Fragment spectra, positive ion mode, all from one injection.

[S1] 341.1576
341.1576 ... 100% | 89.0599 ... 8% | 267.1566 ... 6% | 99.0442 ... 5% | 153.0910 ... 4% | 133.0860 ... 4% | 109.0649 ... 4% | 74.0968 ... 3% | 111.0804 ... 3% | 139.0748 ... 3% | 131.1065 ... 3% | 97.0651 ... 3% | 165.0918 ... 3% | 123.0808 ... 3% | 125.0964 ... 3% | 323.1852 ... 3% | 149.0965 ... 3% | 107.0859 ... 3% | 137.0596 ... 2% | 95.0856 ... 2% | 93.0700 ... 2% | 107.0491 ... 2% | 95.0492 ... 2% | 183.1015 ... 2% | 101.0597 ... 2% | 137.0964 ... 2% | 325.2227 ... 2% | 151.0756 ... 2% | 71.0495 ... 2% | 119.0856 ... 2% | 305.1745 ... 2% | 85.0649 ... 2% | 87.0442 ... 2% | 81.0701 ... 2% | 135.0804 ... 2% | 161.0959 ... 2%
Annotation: The ion is C15H26NaO7+. Another ion of the same compound would help confirm this. Retention time: 2.3 min.
Annotated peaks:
341.1576: precursor
267.1566: C13H24NaO4+ (C2H2O3 lost)
183.1015: C10H15O3+
165.0918: C10H13O2+
161.0959: C11H13O+
153.0910: C9H13O2+
151.0756: C9H11O2+
149.0965: C10H13O+
139.0748: C8H11O2+
137.0964: C9H13O+
137.0596: C8H9O2+
135.0804: C9H11O+
133.0860: C6H13O3+
131.1065: C7H15O2+
125.0964: C8H13O+
123.0808: C8H11O+
119.0856: C9H11+
111.0804: C7H11O+
109.0649: C7H9O+
107.0859: C8H11+
107.0491: C7H7O+
101.0597: C5H9O2+
99.0442: C5H7O2+
97.0651: C6H9O+
95.0856: C7H11+
95.0492: C6H7O+
93.0700: C7H9+
89.0599: C4H9O2+
87.0442: C4H7O2+
85.0649: C5H9O+
81.0701: C6H9+
71.0495: C4H7O+

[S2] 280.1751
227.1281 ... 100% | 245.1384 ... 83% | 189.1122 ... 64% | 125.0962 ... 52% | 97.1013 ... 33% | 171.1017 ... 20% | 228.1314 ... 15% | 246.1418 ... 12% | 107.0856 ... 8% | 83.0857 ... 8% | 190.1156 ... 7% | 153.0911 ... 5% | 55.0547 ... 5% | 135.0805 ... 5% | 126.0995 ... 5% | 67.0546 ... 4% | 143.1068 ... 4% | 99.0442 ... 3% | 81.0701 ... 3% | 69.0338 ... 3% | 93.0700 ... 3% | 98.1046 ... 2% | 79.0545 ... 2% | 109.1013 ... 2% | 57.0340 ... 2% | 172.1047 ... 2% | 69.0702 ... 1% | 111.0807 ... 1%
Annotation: Likely formula C12H22O6 ([M+NH4]+, ion C12H26NO6+). Retention time: 2.2 min.
Annotated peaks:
245.1384: C12H21O5+ (H2O + NH3 lost)
227.1281: C12H19O4+ (2 H2O + NH3 lost)
189.1122: C9H17O4+ (C3H9NO2 lost)
171.1017: C9H15O3+
153.0911: C9H13O2+
135.0805: C9H11O+
125.0962: C8H13O+
107.0856: C8H11+
97.1013: C7H13+
83.0857: C6H11+
67.0546: C5H7+
55.0547: C4H7+

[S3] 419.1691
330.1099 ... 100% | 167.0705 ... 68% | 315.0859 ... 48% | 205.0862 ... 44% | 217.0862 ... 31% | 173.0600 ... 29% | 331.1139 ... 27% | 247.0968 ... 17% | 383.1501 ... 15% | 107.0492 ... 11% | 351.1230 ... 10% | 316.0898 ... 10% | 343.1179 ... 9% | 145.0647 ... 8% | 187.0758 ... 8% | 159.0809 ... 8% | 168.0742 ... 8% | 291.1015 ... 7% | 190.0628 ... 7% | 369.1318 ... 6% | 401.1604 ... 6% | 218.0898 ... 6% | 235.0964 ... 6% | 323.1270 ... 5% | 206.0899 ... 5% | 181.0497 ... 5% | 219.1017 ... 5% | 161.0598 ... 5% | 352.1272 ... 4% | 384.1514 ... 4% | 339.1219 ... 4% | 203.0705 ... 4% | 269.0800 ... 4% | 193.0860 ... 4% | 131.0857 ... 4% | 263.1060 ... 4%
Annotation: C22H26O8, [M+H]+: syringaresinol or an isomer (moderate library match). COc1cc(C2OCC3C(c4cc(OC)c(O)c(OC)c4)OCC23)cc(OC)c1O. Belongs to Lignans, neolignans and related compounds / Furanoid lignans. Retention time: 2.2 min.
Annotated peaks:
351.1230: C21H19O5+ (CH8O3 lost)
343.1179: C19H19O6+ (C3H8O2 lost)
339.1219: C20H19O5+ (C2H8O3 lost)
330.1099: C18H18O6+•
315.0859: C17H15O6+
291.1015: C19H15O3+
247.0968: C14H15O4+
235.0964: C13H15O4+
219.1017: C13H15O3+
217.0862: C13H13O3+
205.0862: C12H13O3+
203.0705: C12H11O3+
187.0758: C12H11O2+
181.0497: C9H9O4+
173.0600: C11H9O2+
167.0705: C9H11O3+
145.0647: C10H9O+
107.0492: C7H7O+

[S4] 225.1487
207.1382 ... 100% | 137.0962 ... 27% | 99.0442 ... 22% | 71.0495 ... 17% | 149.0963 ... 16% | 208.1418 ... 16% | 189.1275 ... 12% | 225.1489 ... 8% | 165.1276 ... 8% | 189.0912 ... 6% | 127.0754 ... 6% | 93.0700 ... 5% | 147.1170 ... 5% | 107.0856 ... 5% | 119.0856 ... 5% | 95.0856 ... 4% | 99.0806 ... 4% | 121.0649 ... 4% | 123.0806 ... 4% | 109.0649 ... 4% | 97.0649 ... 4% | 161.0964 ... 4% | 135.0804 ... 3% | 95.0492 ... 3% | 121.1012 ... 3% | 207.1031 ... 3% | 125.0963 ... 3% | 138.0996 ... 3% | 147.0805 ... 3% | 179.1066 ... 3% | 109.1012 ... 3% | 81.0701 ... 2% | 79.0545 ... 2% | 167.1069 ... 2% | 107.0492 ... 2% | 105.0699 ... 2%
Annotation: The ion is C13H21O3+. Retention time: 2.3 min.
Annotated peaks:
225.1489: precursor
207.1382: C13H19O2+ (H2O lost)
189.1275: C13H17O+ (2 H2O lost)
165.1276: C11H17O+ (C2H4O2 lost)
149.0963: C10H13O+ (C3H8O2 lost)
147.1170: C11H15+ (C2H6O3 lost)
137.0962: C9H13O+ (C4H8O2 lost)
127.0754: C7H11O2+ (C6H10O lost)
119.0856: C9H11+
107.0856: C8H11+
99.0806: C6H11O+
99.0442: C5H7O2+
95.0856: C7H11+
93.0700: C7H9+
71.0495: C4H7O+

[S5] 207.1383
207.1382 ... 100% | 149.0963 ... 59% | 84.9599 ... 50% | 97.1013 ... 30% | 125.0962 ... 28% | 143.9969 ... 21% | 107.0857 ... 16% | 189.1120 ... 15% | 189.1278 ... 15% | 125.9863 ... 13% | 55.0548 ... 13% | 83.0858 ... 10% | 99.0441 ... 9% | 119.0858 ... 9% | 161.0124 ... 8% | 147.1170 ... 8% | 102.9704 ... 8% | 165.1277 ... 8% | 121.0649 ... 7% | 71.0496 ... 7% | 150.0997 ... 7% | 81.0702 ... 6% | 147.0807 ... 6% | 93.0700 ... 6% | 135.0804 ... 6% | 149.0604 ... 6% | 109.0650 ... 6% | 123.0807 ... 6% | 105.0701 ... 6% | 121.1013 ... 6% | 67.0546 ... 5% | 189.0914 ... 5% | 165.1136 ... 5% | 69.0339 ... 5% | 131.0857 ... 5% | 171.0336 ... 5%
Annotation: The ion is C13H19O2+. Retention time: 2.3 min.
Annotated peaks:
207.1382: precursor
189.1278: C13H17O+ (H2O lost)
165.1277: C11H17O+ (C2H2O lost)
149.0963: C10H13O+ (C3H6O lost)
149.0604: C9H9O2+ (C4H10 lost)
147.1170: C11H15+ (C2H4O2 lost)
147.0807: C10H11O+ (C3H8O lost)
135.0804: C9H11O+ (C4H8O lost)
131.0857: C10H11+ (C3H8O2 lost)
125.0962: C8H13O+ (C5H6O lost)
123.0807: C8H11O+ (C5H8O lost)
121.1013: C9H13+ (C4H6O2 lost)
121.0649: C8H9O+ (C5H10O lost)
119.0858: C9H11+ (C4H8O2 lost)
109.0650: C7H9O+ (C6H10O lost)
107.0857: C8H11+
105.0701: C8H9+
99.0441: C5H7O2+
97.1013: C7H13+
93.0700: C7H9+
83.0858: C6H11+
81.0702: C6H9+
71.0496: C4H7O+
69.0339: C4H5O+
67.0546: C5H7+
55.0548: C4H7+

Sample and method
Species: Homo sapiens
Instrument: Q Exactive
Run details: time: day 3; extract: ethanol-water (9:1); material: feces; method: C18 reverse phase, positive ESI, Q Exactive
